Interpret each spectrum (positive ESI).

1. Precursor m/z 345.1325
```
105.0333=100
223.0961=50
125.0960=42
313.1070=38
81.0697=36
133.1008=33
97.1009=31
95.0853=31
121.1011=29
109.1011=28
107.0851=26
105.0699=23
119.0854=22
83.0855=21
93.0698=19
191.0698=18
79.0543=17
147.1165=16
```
Best ion formula, uncertain: C19H21O6+. Eluted at 4.5 min.
Peak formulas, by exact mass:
  m/z 313.1070 C18H17O5+ loss of CH4O
  m/z 223.0961 C12H15O4+ loss of C7H6O2
  m/z 191.0698 C11H11O3+ loss of C8H10O3
  m/z 147.1165 C11H15+ loss of C8H6O6
  m/z 133.1008 C10H13+
  m/z 119.0854 C9H11+
  m/z 109.1011 C8H13+
  m/z 107.0851 C8H11+
  m/z 105.0699 C8H9+
  m/z 105.0333 C7H5O+
  m/z 97.1009 C7H13+
  m/z 95.0853 C7H11+
  m/z 93.0698 C7H9+
  m/z 83.0855 C6H11+
  m/z 81.0697 C6H9+
  m/z 79.0543 C6H7+

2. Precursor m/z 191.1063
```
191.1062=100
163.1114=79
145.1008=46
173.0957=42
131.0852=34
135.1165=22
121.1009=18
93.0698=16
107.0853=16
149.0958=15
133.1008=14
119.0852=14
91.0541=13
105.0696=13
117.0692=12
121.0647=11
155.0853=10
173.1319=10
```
Composition C12H15O2+; not identified further. Eluted at 4.5 min.
Peak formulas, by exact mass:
  m/z 191.1062 C12H15O2+ (precursor)
  m/z 173.0957 C12H13O+ loss of H2O
  m/z 163.1114 C11H15O+ loss of CO
  m/z 155.0853 C12H11+ loss of 2 H2O
  m/z 149.0958 C10H13O+ loss of C2H2O
  m/z 145.1008 C11H13+ loss of CH2O2
  m/z 135.1165 C10H15+ loss of C2O2
  m/z 133.1008 C10H13+ loss of C2H2O2
  m/z 131.0852 C10H11+ loss of C2H4O2
  m/z 121.0647 C8H9O+ loss of C4H6O
  m/z 119.0852 C9H11+ loss of C3H4O2
  m/z 117.0692 C9H9+ loss of C3H6O2
  m/z 107.0853 C8H11+ loss of C4H4O2
  m/z 105.0696 C8H9+ loss of C4H6O2
  m/z 93.0698 C7H9+ loss of C5H6O2
  m/z 91.0541 C7H7+ loss of C5H8O2

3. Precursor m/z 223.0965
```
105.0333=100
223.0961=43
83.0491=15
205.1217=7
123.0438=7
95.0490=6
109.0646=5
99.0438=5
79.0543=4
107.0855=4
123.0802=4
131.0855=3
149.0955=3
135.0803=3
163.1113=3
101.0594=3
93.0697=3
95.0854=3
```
Composition C12H15O4+; not identified further. Likely class: Benzene and substituted derivatives. Eluted at 4.5 min.
Peak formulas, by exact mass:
  m/z 223.0961 C12H15O4+ (precursor)
  m/z 123.0438 C7H7O2+ loss of C5H8O2
  m/z 109.0646 C7H9O+ loss of C5H6O3
  m/z 107.0855 C8H11+ loss of C4H4O4
  m/z 105.0333 C7H5O+ loss of C5H10O3
  m/z 99.0438 C5H7O2+ loss of C7H8O2
  m/z 95.0490 C6H7O+ loss of C6H8O3
  m/z 83.0491 C5H7O+ loss of C7H8O3
  m/z 79.0543 C6H7+ loss of C6H8O4

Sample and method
Species named by the depositors: Homo sapiens
MS platform: Q Exactive
Study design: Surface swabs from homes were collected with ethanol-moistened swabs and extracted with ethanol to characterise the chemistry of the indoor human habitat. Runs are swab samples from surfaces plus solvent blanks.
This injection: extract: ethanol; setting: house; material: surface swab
Dataset: Homechem LCMS data
Keywords: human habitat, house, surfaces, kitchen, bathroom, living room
